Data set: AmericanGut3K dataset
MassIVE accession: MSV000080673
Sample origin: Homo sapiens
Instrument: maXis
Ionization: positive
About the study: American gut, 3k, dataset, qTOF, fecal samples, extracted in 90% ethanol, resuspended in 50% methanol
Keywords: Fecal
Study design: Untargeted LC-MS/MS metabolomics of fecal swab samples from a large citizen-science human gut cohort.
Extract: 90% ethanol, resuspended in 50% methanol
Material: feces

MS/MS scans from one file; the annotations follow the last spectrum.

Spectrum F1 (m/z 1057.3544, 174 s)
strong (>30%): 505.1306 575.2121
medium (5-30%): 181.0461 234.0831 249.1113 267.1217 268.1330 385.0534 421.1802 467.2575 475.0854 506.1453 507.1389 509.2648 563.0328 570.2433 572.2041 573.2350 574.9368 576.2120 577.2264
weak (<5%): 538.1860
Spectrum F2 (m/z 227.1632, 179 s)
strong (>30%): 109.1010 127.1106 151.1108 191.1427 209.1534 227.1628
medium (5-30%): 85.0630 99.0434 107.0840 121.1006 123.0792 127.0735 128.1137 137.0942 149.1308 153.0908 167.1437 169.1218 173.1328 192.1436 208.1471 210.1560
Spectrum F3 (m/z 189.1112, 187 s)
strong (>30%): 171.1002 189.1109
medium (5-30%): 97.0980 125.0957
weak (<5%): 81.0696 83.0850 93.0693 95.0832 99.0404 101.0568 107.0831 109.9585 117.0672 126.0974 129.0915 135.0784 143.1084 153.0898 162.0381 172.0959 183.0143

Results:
F1 (1057.3544): No confident match or formula.
F2 (227.1632): Fragments: 209.1534 C13H21O2+, 151.1108 C10H15O+, 127.1106 C8H15O+, 109.1010 C8H13+. The ion is C13H23O3+. (p = 1.00)
F3 (189.1112): [M+H]+, C9H16O4, O=C(O)CCCCCCCC(=O)O, Azelaic acid [level 2] Lipid shorthand: FA 9:1;O2.
